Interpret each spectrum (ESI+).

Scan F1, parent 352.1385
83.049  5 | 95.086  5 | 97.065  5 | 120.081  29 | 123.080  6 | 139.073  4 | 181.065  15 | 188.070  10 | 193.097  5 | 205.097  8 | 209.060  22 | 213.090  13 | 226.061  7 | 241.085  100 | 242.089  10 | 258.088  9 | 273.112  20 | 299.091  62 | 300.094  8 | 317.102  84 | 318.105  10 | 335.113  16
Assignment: Fragments: 317.102 C17H17O6+, 241.085 C15H13O3+. Ion formula C17H22NO7+; adduct and structure open. It comes off at 3.3 min.

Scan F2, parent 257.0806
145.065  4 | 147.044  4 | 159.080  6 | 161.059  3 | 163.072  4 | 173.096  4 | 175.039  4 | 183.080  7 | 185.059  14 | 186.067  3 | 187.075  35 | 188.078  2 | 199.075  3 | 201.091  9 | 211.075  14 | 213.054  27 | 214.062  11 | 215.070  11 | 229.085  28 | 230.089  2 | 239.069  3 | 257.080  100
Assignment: Peaks explained: 229.085 C14H13O3+, 187.075 C12H11O2+. Ion formula C15H13O4+; adduct and structure open. May be an in-source fragment. It comes off at 3.3 min.

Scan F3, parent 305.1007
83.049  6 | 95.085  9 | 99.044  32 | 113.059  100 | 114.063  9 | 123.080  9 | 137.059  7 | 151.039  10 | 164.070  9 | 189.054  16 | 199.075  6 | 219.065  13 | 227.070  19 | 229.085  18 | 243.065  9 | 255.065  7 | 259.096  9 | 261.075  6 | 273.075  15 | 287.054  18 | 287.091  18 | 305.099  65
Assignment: No annotation. It comes off at 3.3 min.

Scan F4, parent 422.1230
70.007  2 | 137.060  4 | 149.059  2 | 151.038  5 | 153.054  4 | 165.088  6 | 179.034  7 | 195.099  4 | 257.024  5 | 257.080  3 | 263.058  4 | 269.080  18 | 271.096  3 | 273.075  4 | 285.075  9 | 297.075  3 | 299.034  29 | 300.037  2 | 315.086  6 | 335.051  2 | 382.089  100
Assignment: Unknown. It comes off at 3.3 min.

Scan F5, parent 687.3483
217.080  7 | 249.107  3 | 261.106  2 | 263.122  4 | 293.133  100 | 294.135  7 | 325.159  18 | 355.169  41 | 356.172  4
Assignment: Likely formula C12H24N6O5 ([2M+Na]+, ion C24H48N12NaO10+). This ion alone may not settle the call. It comes off at 3.3 min.

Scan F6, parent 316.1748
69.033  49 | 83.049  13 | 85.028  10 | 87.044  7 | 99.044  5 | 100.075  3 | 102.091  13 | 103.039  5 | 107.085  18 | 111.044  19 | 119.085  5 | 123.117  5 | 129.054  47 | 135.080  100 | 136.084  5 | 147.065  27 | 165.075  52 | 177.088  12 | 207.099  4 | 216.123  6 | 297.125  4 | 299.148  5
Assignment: Main product ions: 165.075 C6H13O5+, 147.065 C6H11O4+, 135.080 C9H11O+, 129.054 C6H9O3+, 111.044 C6H7O2+, 69.033 C4H5O+. Ion formula C15H26NO6+; adduct and structure open. It comes off at 3.3 min.

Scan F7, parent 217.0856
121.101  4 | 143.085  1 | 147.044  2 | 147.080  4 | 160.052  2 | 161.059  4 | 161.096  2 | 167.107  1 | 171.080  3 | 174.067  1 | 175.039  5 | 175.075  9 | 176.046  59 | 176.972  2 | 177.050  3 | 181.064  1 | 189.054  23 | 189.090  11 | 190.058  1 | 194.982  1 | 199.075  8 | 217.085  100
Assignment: Fragments: 199.075 C13H11O2+, 189.090 C12H13O2+, 189.054 C11H9O3+, 175.075 C11H11O2+, 175.039 C10H7O3+, 161.059 C10H9O2+. Ion formula C13H13O3+; adduct and structure open. It comes off at 3.4 min.

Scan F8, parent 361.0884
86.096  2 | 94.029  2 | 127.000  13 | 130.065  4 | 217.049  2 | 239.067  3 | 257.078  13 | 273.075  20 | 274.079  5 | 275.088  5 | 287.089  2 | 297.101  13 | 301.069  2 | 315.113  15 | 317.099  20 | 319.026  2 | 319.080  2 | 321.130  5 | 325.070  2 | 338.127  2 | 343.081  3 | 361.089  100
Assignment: Assigned ions: 317.099 C15H18NaO6+, 273.075 C15H13O5+, 257.078 C13H14NaO4+. Likely formula C16H18O8 ([M+Na]+, ion C16H18NaO8+). It comes off at 3.4 min.

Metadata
Organism: Alternaria
Mass spectrometer: Q Exactive
Study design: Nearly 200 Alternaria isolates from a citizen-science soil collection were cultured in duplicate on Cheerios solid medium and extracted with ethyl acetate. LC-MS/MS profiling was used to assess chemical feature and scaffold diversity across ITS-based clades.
Sample metadata: method: C18 reverse phase, positive ESI, Q Exactive; time: 3 weeks; material: fungal culture extract; extract: ethyl acetate
Title: Chemical and Genetic Fungal Diversity
Repository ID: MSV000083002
